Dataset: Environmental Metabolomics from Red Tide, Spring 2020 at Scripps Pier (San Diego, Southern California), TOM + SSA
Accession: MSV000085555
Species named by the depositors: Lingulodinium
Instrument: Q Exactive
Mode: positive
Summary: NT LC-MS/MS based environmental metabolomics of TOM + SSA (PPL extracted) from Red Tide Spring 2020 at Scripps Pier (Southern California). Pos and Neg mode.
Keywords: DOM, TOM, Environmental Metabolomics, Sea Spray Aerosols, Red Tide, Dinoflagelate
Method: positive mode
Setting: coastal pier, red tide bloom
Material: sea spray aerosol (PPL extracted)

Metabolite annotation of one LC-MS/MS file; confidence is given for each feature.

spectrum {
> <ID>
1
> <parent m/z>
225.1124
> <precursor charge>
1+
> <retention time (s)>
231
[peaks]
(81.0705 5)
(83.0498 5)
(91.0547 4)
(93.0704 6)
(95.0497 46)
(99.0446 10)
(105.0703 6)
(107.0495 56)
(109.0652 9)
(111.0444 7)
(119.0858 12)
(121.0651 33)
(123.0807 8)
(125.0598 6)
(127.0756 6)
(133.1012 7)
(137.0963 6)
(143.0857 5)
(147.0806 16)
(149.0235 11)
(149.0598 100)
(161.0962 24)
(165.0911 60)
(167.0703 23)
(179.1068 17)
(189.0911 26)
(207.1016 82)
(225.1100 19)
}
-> Composition C12H17O4+; not identified further.
Peak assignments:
  81.0705 C6H9+ (C6H8O4 lost)
  83.0498 C5H7O+ (C7H10O3 lost)
  91.0547 C7H7+ (C5H10O4 lost)
  93.0704 C7H9+ (C5H8O4 lost)
  95.0497 C6H7O+ (C6H10O3 lost)
  99.0446 C5H7O2+ (C7H10O2 lost)
  105.0703 C8H9+ (C4H8O4 lost)
  107.0495 C7H7O+ (C5H10O3 lost)
  109.0652 C7H9O+ (C5H8O3 lost)
  111.0444 C6H7O2+ (C6H10O2 lost)
  119.0858 C9H11+ (C3H6O4 lost)
  121.0651 C8H9O+ (C4H8O3 lost)
  123.0807 C8H11O+ (C4H6O3 lost)
  125.0598 C7H9O2+ (C5H8O2 lost)
  127.0756 C7H11O2+ (C5H6O2 lost)
  133.1012 C10H13+ (C2H4O4 lost)
  137.0963 C9H13O+ (C3H4O3 lost)
  143.0857 C11H11+ (CH6O4 lost)
  147.0806 C10H11O+ (C2H6O3 lost)
  149.0598 C9H9O2+ (C3H8O2 lost)
  161.0962 C11H13O+ (CH2O2 + H2O lost)
  165.0911 C10H13O2+ (C2H4O2 lost)
  167.0703 C9H11O3+ (C3H6O lost)
  179.1068 C11H15O2+ (CH2O2 lost)
  189.0911 C12H13O2+ (2 H2O lost)
  207.1016 C12H15O3+ (H2O lost)

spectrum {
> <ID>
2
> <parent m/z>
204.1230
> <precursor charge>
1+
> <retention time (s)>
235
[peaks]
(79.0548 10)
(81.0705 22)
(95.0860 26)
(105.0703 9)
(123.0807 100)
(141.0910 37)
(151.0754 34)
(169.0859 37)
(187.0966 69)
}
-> Composition C9H18NO4+; not identified further.
Peak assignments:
  79.0548 C6H7+ (C3H11NO4 lost)
  81.0705 C6H9+ (C3H9NO4 lost)
  95.0860 C7H11+ (C2H7NO4 lost)
  105.0703 C8H9+ (CH9NO4 lost)
  123.0807 C8H11O+ (CH7NO3 lost)
  141.0910 C8H13O2+ (CH5NO2 lost)
  151.0754 C9H11O2+ (2 H2O + NH3 lost)
  169.0859 C9H13O3+ (H2O + NH3 lost)
  187.0966 C9H15O4+ (NH3 lost)

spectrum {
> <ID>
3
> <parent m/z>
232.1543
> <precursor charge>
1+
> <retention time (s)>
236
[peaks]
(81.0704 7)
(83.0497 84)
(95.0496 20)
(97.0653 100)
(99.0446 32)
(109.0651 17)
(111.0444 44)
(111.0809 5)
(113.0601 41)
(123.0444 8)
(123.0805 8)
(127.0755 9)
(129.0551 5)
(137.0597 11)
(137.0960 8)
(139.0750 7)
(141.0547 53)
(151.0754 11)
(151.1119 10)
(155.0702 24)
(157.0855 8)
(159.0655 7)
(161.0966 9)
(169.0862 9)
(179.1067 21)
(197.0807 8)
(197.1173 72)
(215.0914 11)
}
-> Likely formula C11H18O4 ([M+NH4]+, ion C11H22NO4+).
Peak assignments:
  81.0704 C6H9+ (C5H13NO4 lost)
  83.0497 C5H7O+ (C6H15NO3 lost)
  95.0496 C6H7O+ (C5H15NO3 lost)
  97.0653 C6H9O+ (C5H13NO3 lost)
  99.0446 C5H7O2+ (C6H15NO2 lost)
  109.0651 C7H9O+ (C4H13NO3 lost)
  111.0444 C6H7O2+ (C5H15NO2 lost)
  111.0809 C7H11O+ (C4H11NO3 lost)
  113.0601 C6H9O2+ (C5H13NO2 lost)
  123.0444 C7H7O2+ (C4H15NO2 lost)
  123.0805 C8H11O+ (C3H11NO3 lost)
  127.0755 C7H11O2+ (C4H11NO2 lost)
  129.0551 C6H9O3+ (C5H13NO lost)
  137.0597 C8H9O2+ (C3H13NO2 lost)
  137.0960 C9H13O+ (C2H9NO3 lost)
  139.0750 C8H11O2+ (C3H11NO2 lost)
  151.0754 C9H11O2+ (C2H11NO2 lost)
  151.1119 C10H15O+ (CH7NO3 lost)
  155.0702 C8H11O3+ (C3H11NO lost)
  157.0855 C8H13O3+ (C3H9NO lost)
  159.0655 C7H11O4+ (C4H11N lost)
  161.0966 C11H13O+ (H9NO3 lost)
  169.0862 C9H13O3+ (C2H9NO lost)
  179.1067 C11H15O2+ (2 H2O + NH3 lost)
  197.1173 C11H17O3+ (H2O + NH3 lost)

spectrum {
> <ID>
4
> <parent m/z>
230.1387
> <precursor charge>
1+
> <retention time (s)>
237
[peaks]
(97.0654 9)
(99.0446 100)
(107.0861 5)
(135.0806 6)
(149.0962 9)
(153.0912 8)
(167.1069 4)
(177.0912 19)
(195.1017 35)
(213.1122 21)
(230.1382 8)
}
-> Composition C11H20NO4+; not identified further.
Peak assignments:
  97.0654 C6H9O+ (C5H11NO3 lost)
  99.0446 C5H7O2+ (C6H13NO2 lost)
  107.0861 C8H11+ (C3H9NO4 lost)
  135.0806 C9H11O+ (C2H9NO3 lost)
  149.0962 C10H13O+ (CH7NO3 lost)
  153.0912 C9H13O2+ (C2H7NO2 lost)
  167.1069 C10H15O2+ (CH5NO2 lost)
  177.0912 C11H13O2+ (2 H2O + NH3 lost)
  195.1017 C11H15O3+ (H2O + NH3 lost)
  213.1122 C11H17O4+ (NH3 lost)
  230.1382 C11H20NO4+ precursor

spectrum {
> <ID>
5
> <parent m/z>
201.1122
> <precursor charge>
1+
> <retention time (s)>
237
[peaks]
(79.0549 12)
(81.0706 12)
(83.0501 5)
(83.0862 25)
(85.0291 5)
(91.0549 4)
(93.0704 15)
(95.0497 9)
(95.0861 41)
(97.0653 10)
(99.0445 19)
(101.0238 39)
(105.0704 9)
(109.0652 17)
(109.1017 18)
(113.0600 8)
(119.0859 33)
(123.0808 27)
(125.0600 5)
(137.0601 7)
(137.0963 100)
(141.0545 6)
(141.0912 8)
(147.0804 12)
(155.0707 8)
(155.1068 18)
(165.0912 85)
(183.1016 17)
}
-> Composition C10H17O4+; not identified further.
Peak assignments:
  79.0549 C6H7+ (C4H10O4 lost)
  81.0706 C6H9+ (C4H8O4 lost)
  83.0501 C5H7O+ (C5H10O3 lost)
  83.0862 C6H11+ (C4H6O4 lost)
  85.0291 C4H5O2+ (C6H12O2 lost)
  91.0549 C7H7+ (C3H10O4 lost)
  93.0704 C7H9+ (C3H8O4 lost)
  95.0497 C6H7O+ (C4H10O3 lost)
  95.0861 C7H11+ (C3H6O4 lost)
  97.0653 C6H9O+ (C4H8O3 lost)
  99.0445 C5H7O2+ (C5H10O2 lost)
  101.0238 C4H5O3+ (C6H12O lost)
  105.0704 C8H9+ (C2H8O4 lost)
  109.0652 C7H9O+ (C3H8O3 lost)
  109.1017 C8H13+ (C2H4O4 lost)
  113.0600 C6H9O2+ (C4H8O2 lost)
  119.0859 C9H11+ (CH6O4 lost)
  123.0808 C8H11O+ (C2H6O3 lost)
  125.0600 C7H9O2+ (C3H8O2 lost)
  137.0601 C8H9O2+ (C2H8O2 lost)
  137.0963 C9H13O+ (CH2O2 + H2O lost)
  141.0545 C7H9O3+ (C3H8O lost)
  141.0912 C8H13O2+ (C2H4O2 lost)
  147.0804 C10H11O+ (3 H2O lost)
  155.0707 C8H11O3+ (C2H6O lost)
  155.1068 C9H15O2+ (CH2O2 lost)
  165.0912 C10H13O2+ (2 H2O lost)
  183.1016 C10H15O3+ (H2O lost)

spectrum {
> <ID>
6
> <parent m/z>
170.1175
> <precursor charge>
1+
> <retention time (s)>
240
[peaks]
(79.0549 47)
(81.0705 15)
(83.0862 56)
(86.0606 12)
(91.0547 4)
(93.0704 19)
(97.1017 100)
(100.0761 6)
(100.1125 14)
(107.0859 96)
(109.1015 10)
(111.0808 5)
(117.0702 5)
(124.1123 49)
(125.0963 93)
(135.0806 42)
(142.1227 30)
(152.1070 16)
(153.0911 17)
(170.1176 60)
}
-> Composition C9H16NO2+; not identified further.
Peak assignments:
  79.0549 C6H7+ (C3H9NO2 lost)
  81.0705 C6H9+ (C3H7NO2 lost)
  83.0862 C6H11+ (C3H5NO2 lost)
  86.0606 C4H8NO+ (C5H8O lost)
  91.0547 C7H7+ (C2H9NO2 lost)
  93.0704 C7H9+ (C2H7NO2 lost)
  97.1017 C7H13+ (C2H3NO2 lost)
  100.0761 C5H10NO+ (C4H6O lost)
  100.1125 C6H14N+ (C3H2O2 lost)
  107.0859 C8H11+ (CH5NO2 lost)
  109.1015 C8H13+ (CH3NO2 lost)
  111.0808 C7H11O+ (C2H5NO lost)
  117.0702 C9H9+ (2 H2O + NH3 lost)
  124.1123 C8H14N+ (CH2O2 lost)
  125.0963 C8H13O+ (CH3NO lost)
  135.0806 C9H11O+ (H2O + NH3 lost)
  142.1227 C8H16NO+ (CO lost)
  152.1070 C9H14NO+ (H2O lost)
  153.0911 C9H13O2+ (NH3 lost)
  170.1176 C9H16NO2+ precursor

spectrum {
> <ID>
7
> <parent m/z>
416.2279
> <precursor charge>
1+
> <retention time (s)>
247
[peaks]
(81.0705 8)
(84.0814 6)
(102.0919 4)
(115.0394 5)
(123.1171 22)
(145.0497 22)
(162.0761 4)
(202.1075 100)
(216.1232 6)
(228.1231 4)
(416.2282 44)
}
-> Composition C20H34NO8+; not identified further.
Peak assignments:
  81.0705 C6H9+
  84.0814 C5H10N+
  102.0919 C5H12NO+
  115.0394 C5H7O3+
  123.1171 C9H15+
  145.0497 C6H9O4+
  162.0761 C6H12NO4+
  202.1075 C9H16NO4+
  216.1232 C10H18NO4+
  228.1231 C11H18NO4+ (C9H16O4 lost)
  416.2282 C20H34NO8+ precursor

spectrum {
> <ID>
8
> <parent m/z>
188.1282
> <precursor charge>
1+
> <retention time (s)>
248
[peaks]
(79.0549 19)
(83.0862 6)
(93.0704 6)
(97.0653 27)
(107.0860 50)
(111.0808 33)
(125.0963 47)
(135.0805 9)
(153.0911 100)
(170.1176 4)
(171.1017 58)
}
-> Level 3: related to the [M+NH4]+ ion of gamma-Octanolactone, CCCCC1CCC(=O)O1, with +CO (+27.9949 Da). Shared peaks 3, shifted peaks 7. Likely C9H14O3, observed as [M+NH4]+. The formula is firmer than the structure.
Peak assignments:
  79.0549 C6H7+ (C3H11NO3 lost)
  83.0862 C6H11+ (C3H7NO3 lost)
  97.0653 C6H9O+ (C3H9NO2 lost)
  107.0860 C8H11+ (CH7NO3 lost)
  111.0808 C7H11O+ (C2H7NO2 lost)
  125.0963 C8H13O+ (CH5NO2 lost)
  135.0805 C9H11O+ (2 H2O + NH3 lost)
  153.0911 C9H13O2+ (H2O + NH3 lost)
  171.1017 C9H15O3+ (NH3 lost)

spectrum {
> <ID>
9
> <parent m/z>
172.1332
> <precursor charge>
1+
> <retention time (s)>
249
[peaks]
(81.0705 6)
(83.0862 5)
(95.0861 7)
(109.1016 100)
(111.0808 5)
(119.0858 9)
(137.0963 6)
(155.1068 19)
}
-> Likely formula C9H14O2 ([M+NH4]+, ion C9H18NO2+).
Peak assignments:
  81.0705 C6H9+ (C3H9NO2 lost)
  83.0862 C6H11+ (C3H7NO2 lost)
  95.0861 C7H11+ (C2H7NO2 lost)
  109.1016 C8H13+ (CH5NO2 lost)
  111.0808 C7H11O+ (C2H7NO lost)
  119.0858 C9H11+ (2 H2O + NH3 lost)
  137.0963 C9H13O+ (H2O + NH3 lost)
  155.1068 C9H15O2+ (NH3 lost)

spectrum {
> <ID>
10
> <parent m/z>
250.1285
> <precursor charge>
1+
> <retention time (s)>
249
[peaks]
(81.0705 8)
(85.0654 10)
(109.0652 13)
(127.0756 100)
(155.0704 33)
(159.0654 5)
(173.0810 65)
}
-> Likely formula C10H16O6 ([M+NH4]+, ion C10H20NO6+).
Ranked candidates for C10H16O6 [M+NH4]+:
  0.10 4-acetyloxyoctanedioic acid, CC(=O)OC(CCCC(=O)O)CCC(=O)O
  0.90 other
Peak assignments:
  81.0705 C6H9+ (C4H11NO6 lost)
  85.0654 C5H9O+ (C5H11NO5 lost)
  109.0652 C7H9O+ (C3H11NO5 lost)
  127.0756 C7H11O2+ (C3H9NO4 lost)
  155.0704 C8H11O3+ (C2H9NO3 lost)
  159.0654 C7H11O4+ (C3H9NO2 lost)
  173.0810 C8H13O4+ (C2H7NO2 lost)

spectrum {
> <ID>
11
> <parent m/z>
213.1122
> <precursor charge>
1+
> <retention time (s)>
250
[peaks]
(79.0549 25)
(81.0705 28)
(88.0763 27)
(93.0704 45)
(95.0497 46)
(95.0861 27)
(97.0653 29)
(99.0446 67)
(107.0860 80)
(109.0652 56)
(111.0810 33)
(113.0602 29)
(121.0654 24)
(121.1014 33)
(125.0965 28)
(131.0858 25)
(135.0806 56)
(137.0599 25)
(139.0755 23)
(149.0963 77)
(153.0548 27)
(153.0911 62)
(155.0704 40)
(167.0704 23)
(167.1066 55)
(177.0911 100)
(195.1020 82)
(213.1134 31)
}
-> Composition C11H17O4+; not identified further.
Peak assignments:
  79.0549 C6H7+ (C5H10O4 lost)
  81.0705 C6H9+ (C5H8O4 lost)
  93.0704 C7H9+ (C4H8O4 lost)
  95.0497 C6H7O+ (C5H10O3 lost)
  95.0861 C7H11+ (C4H6O4 lost)
  97.0653 C6H9O+ (C5H8O3 lost)
  99.0446 C5H7O2+ (C6H10O2 lost)
  107.0860 C8H11+ (C3H6O4 lost)
  109.0652 C7H9O+ (C4H8O3 lost)
  111.0810 C7H11O+ (C4H6O3 lost)
  113.0602 C6H9O2+ (C5H8O2 lost)
  121.0654 C8H9O+ (C3H8O3 lost)
  121.1014 C9H13+ (C2H4O4 lost)
  125.0965 C8H13O+ (C3H4O3 lost)
  131.0858 C10H11+ (CH6O4 lost)
  135.0806 C9H11O+ (C2H6O3 lost)
  137.0599 C8H9O2+ (C3H8O2 lost)
  139.0755 C8H11O2+ (C3H6O2 lost)
  149.0963 C10H13O+ (CH2O2 + H2O lost)
  153.0548 C8H9O3+ (C3H8O lost)
  153.0911 C9H13O2+ (C2H4O2 lost)
  155.0704 C8H11O3+ (C3H6O lost)
  167.0704 C9H11O3+ (C2H6O lost)
  167.1066 C10H15O2+ (CH2O2 lost)
  177.0911 C11H13O2+ (2 H2O lost)
  195.1020 C11H15O3+ (H2O lost)
  213.1134 C11H17O4+ precursor

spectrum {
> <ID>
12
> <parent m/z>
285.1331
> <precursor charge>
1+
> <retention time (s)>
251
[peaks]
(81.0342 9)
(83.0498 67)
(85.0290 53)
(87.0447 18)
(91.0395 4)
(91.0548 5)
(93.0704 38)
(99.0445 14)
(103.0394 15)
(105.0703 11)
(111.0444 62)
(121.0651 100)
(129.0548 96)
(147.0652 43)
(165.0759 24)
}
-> Likely formula C14H20O6 ([M+H]+, ion C14H21O6+).
Peak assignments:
  81.0342 C5H5O+
  83.0498 C5H7O+
  85.0290 C4H5O2+
  87.0447 C4H7O2+ (C10H14O4 lost)
  91.0395 C3H7O3+ (C11H14O3 lost)
  91.0548 C7H7+ (C7H14O6 lost)
  93.0704 C7H9+ (C7H12O6 lost)
  99.0445 C5H7O2+ (C9H14O4 lost)
  103.0394 C4H7O3+ (C10H14O3 lost)
  105.0703 C8H9+ (C6H12O6 lost)
  111.0444 C6H7O2+ (C8H14O4 lost)
  121.0651 C8H9O+ (C6H12O5 lost)
  129.0548 C6H9O3+ (C8H12O3 lost)
  147.0652 C6H11O4+ (C8H10O2 lost)
  165.0759 C6H13O5+ (C8H8O lost)

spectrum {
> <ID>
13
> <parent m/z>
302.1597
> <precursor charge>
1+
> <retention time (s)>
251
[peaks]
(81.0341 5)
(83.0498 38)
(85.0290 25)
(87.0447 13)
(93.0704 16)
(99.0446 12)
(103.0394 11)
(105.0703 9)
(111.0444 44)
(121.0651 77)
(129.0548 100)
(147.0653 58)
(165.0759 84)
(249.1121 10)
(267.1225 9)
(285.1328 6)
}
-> Likely formula C14H20O6 ([M+NH4]+, ion C14H24NO6+).
Peak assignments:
  81.0341 C5H5O+
  83.0498 C5H7O+
  85.0290 C4H5O2+
  87.0447 C4H7O2+
  93.0704 C7H9+
  99.0446 C5H7O2+
  103.0394 C4H7O3+ (C10H17NO3 lost)
  105.0703 C8H9+ (C6H15NO6 lost)
  111.0444 C6H7O2+ (C8H17NO4 lost)
  121.0651 C8H9O+ (C6H15NO5 lost)
  129.0548 C6H9O3+ (C8H15NO3 lost)
  147.0653 C6H11O4+ (C8H13NO2 lost)
  165.0759 C6H13O5+ (C8H11NO lost)
  249.1121 C14H17O4+ (2 H2O + NH3 lost)
  267.1225 C14H19O5+ (H2O + NH3 lost)

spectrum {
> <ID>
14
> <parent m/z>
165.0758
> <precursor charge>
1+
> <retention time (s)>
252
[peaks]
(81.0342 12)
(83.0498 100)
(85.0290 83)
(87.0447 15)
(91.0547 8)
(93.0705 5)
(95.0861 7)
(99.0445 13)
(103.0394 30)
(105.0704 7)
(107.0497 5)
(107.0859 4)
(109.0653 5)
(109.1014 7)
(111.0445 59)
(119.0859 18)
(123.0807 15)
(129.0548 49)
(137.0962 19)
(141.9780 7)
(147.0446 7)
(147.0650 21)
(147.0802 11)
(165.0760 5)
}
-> Composition C6H13O5+; not identified further. Co-elutes with 12, which gives this ion as a fragment: possibly formed in the source.
Peak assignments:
  81.0342 C5H5O+ (CH8O4 lost)
  83.0498 C5H7O+ (CH6O4 lost)
  85.0290 C4H5O2+ (C2H8O3 lost)
  87.0447 C4H7O2+ (C2H6O3 lost)
  99.0445 C5H7O2+ (CH6O3 lost)
  103.0394 C4H7O3+ (C2H6O2 lost)
  111.0445 C6H7O2+ (3 H2O lost)
  129.0548 C6H9O3+ (2 H2O lost)
  147.0650 C6H11O4+ (H2O lost)
  165.0760 C6H13O5+ precursor

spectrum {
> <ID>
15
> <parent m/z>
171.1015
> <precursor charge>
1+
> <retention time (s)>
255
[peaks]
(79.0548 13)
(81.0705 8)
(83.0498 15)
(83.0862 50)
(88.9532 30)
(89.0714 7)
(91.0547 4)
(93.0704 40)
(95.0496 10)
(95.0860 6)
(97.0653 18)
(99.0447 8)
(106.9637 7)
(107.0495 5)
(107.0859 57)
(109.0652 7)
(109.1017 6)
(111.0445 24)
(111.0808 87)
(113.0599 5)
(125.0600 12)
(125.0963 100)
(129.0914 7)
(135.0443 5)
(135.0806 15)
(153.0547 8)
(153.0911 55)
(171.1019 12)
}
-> Composition C9H15O3+; not identified further.
Peak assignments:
  79.0548 C6H7+ (C3H8O3 lost)
  81.0705 C6H9+ (C3H6O3 lost)
  83.0498 C5H7O+ (C4H8O2 lost)
  83.0862 C6H11+ (C3H4O3 lost)
  91.0547 C7H7+ (C2H8O3 lost)
  93.0704 C7H9+ (C2H6O3 lost)
  95.0496 C6H7O+ (C3H8O2 lost)
  95.0860 C7H11+ (C2H4O3 lost)
  97.0653 C6H9O+ (C3H6O2 lost)
  99.0447 C5H7O2+ (C4H8O lost)
  107.0495 C7H7O+ (C2H8O2 lost)
  107.0859 C8H11+ (CH2O2 + H2O lost)
  109.0652 C7H9O+ (C2H6O2 lost)
  109.1017 C8H13+ (CH2O3 lost)
  111.0445 C6H7O2+ (C3H8O lost)
  111.0808 C7H11O+ (C2H4O2 lost)
  113.0599 C6H9O2+ (C3H6O lost)
  125.0600 C7H9O2+ (C2H6O lost)
  125.0963 C8H13O+ (CH2O2 lost)
  129.0914 C7H13O2+ (C2H2O lost)
  135.0806 C9H11O+ (2 H2O lost)
  153.0911 C9H13O2+ (H2O lost)
  171.1019 C9H15O3+ precursor

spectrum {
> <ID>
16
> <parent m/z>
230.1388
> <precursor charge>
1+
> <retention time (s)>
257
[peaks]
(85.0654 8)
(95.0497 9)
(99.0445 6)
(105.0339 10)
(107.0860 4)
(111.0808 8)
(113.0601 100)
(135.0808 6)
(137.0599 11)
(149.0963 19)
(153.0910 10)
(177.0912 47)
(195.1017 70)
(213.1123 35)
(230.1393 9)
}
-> Composition C11H20NO4+; not identified further.
Peak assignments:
  85.0654 C5H9O+ (C6H11NO3 lost)
  95.0497 C6H7O+ (C5H13NO3 lost)
  99.0445 C5H7O2+ (C6H13NO2 lost)
  105.0339 C7H5O+ (C4H15NO3 lost)
  107.0860 C8H11+ (C3H9NO4 lost)
  111.0808 C7H11O+ (C4H9NO3 lost)
  113.0601 C6H9O2+ (C5H11NO2 lost)
  135.0808 C9H11O+ (C2H9NO3 lost)
  137.0599 C8H9O2+ (C3H11NO2 lost)
  149.0963 C10H13O+ (CH7NO3 lost)
  153.0910 C9H13O2+ (C2H7NO2 lost)
  177.0912 C11H13O2+ (2 H2O + NH3 lost)
  195.1017 C11H15O3+ (H2O + NH3 lost)
  213.1123 C11H17O4+ (NH3 lost)
  230.1393 C11H20NO4+ precursor

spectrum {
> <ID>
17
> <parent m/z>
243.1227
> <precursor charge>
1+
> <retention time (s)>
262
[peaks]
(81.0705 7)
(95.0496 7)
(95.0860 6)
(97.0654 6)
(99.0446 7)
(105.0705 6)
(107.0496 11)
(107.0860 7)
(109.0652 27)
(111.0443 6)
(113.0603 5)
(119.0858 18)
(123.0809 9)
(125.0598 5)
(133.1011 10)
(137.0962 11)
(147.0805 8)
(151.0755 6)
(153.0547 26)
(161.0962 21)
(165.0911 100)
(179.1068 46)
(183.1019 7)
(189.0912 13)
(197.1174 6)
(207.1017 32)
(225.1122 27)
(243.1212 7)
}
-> Likely formula C12H18O5 ([M+H]+, ion C12H19O5+).
Peak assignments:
  81.0705 C6H9+ (C6H10O5 lost)
  95.0496 C6H7O+ (C6H12O4 lost)
  95.0860 C7H11+ (C5H8O5 lost)
  97.0654 C6H9O+ (C6H10O4 lost)
  99.0446 C5H7O2+ (C7H12O3 lost)
  105.0705 C8H9+ (C4H10O5 lost)
  107.0496 C7H7O+ (C5H12O4 lost)
  107.0860 C8H11+ (C4H8O5 lost)
  109.0652 C7H9O+ (C5H10O4 lost)
  111.0443 C6H7O2+ (C6H12O3 lost)
  113.0603 C6H9O2+ (C6H10O3 lost)
  119.0858 C9H11+ (C3H8O5 lost)
  123.0809 C8H11O+ (C4H8O4 lost)
  125.0598 C7H9O2+ (C5H10O3 lost)
  133.1011 C10H13+ (C2H6O5 lost)
  137.0962 C9H13O+ (C3H6O4 lost)
  147.0805 C10H11O+ (C2H8O4 lost)
  151.0755 C9H11O2+ (C3H8O3 lost)
  153.0547 C8H9O3+ (C4H10O2 lost)
  161.0962 C11H13O+ (CH6O4 lost)
  165.0911 C10H13O2+ (C2H6O3 lost)
  179.1068 C11H15O2+ (CH2O2 + H2O lost)
  183.1019 C10H15O3+ (C2H4O2 lost)
  189.0912 C12H13O2+ (3 H2O lost)
  197.1174 C11H17O3+ (CH2O2 lost)
  207.1017 C12H15O3+ (2 H2O lost)
  225.1122 C12H17O4+ (H2O lost)
  243.1212 C12H19O5+ precursor

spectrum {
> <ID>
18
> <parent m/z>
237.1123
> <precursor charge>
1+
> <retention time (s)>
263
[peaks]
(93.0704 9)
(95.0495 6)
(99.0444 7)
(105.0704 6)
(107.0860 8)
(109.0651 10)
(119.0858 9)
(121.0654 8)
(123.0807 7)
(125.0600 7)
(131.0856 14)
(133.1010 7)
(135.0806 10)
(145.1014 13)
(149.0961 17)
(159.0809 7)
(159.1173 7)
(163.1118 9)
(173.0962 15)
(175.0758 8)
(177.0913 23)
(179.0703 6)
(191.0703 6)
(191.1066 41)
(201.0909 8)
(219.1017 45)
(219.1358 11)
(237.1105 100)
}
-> Level 3: related to the [M+H-H2O]+ ion of artemisinin, CC1CCC2C(C)C(=O)OC3OC4(C)CCC1C32OO4, with -C2H4 (-28.0313 Da). 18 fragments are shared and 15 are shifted. Ion formula C13H17O4+. Treat the relationship as a lead only.
Peak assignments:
  93.0704 C7H9+ (C6H8O4 lost)
  95.0495 C6H7O+ (C7H10O3 lost)
  99.0444 C5H7O2+ (C8H10O2 lost)
  105.0704 C8H9+ (C5H8O4 lost)
  107.0860 C8H11+ (C5H6O4 lost)
  109.0651 C7H9O+ (C6H8O3 lost)
  119.0858 C9H11+ (C4H6O4 lost)
  121.0654 C8H9O+ (C5H8O3 lost)
  123.0807 C8H11O+ (C5H6O3 lost)
  125.0600 C7H9O2+ (C6H8O2 lost)
  131.0856 C10H11+ (C3H6O4 lost)
  133.1010 C10H13+ (C3H4O4 lost)
  135.0806 C9H11O+ (C4H6O3 lost)
  145.1014 C11H13+ (C2H4O4 lost)
  149.0961 C10H13O+ (C3H4O3 lost)
  159.0809 C11H11O+ (C2H6O3 lost)
  159.1173 C12H15+ (CH2O4 lost)
  163.1118 C11H15O+ (C2H2O3 lost)
  173.0962 C12H13O+ (CH2O2 + H2O lost)
  177.0913 C11H13O2+ (C2H4O2 lost)
  179.0703 C10H11O3+ (C3H6O lost)
  191.1066 C12H15O2+ (CH2O2 lost)
  201.0909 C13H13O2+ (2 H2O lost)
  219.1017 C13H15O3+ (H2O lost)
  237.1105 C13H17O4+ precursor

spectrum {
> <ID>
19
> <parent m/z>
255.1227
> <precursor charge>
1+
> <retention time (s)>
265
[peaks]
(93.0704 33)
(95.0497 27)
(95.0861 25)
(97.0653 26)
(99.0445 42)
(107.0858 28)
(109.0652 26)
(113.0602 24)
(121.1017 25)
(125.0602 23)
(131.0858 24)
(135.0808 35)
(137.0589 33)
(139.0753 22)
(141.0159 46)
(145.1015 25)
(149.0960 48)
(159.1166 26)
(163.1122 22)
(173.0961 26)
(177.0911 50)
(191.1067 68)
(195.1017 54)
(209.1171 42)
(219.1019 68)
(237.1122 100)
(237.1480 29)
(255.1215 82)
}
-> No confident match or formula.

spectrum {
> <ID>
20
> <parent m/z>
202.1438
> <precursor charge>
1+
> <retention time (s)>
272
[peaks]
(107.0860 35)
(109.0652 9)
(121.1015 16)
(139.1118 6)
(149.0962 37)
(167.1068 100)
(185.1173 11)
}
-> Likely formula C10H16O3 ([M+NH4]+, ion C10H20NO3+).
Ranked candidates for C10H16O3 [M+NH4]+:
  0.17 CC(=O)CCCCC1CCC(=O)O1 (in silico)
  0.03 CC(=O)CCC1CC(=O)OC1(C)C
  0.03 6,6-dimethyl-5-(2-oxopropyl)oxan-2-one, CC(=O)CC1CCC(=O)OC1(C)C
  0.77 other
Peak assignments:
  107.0860 C8H11+ (C2H9NO3 lost)
  109.0652 C7H9O+ (C3H11NO2 lost)
  121.1015 C9H13+ (CH7NO3 lost)
  139.1118 C9H15O+ (CH5NO2 lost)
  149.0962 C10H13O+ (2 H2O + NH3 lost)
  167.1068 C10H15O2+ (H2O + NH3 lost)
  185.1173 C10H17O3+ (NH3 lost)

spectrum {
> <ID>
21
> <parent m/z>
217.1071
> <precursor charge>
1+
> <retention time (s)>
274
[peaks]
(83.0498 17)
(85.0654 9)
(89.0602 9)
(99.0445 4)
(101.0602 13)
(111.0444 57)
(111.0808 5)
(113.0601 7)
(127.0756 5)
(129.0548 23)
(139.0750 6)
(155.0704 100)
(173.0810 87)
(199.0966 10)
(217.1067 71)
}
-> Composition C10H17O5+; not identified further.
Peak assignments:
  83.0498 C5H7O+ (C5H10O4 lost)
  85.0654 C5H9O+ (C5H8O4 lost)
  89.0602 C4H9O2+ (C6H8O3 lost)
  99.0445 C5H7O2+ (C5H10O3 lost)
  101.0602 C5H9O2+ (C5H8O3 lost)
  111.0444 C6H7O2+ (C4H10O3 lost)
  111.0808 C7H11O+ (C3H6O4 lost)
  113.0601 C6H9O2+ (C4H8O3 lost)
  127.0756 C7H11O2+ (C3H6O3 lost)
  129.0548 C6H9O3+ (C4H8O2 lost)
  139.0750 C8H11O2+ (C2H6O3 lost)
  155.0704 C8H11O3+ (C2H6O2 lost)
  173.0810 C8H13O4+ (C2H4O lost)
  199.0966 C10H15O4+ (H2O lost)
  217.1067 C10H17O5+ precursor

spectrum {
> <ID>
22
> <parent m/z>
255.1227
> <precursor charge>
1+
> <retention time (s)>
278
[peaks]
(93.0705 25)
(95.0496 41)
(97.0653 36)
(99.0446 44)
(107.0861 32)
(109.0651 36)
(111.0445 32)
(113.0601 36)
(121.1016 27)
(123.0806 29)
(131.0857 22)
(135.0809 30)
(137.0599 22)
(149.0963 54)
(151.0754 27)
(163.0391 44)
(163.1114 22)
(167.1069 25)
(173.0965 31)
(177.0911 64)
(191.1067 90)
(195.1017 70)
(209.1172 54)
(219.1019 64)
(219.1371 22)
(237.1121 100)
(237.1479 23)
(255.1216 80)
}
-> No confident match or formula.
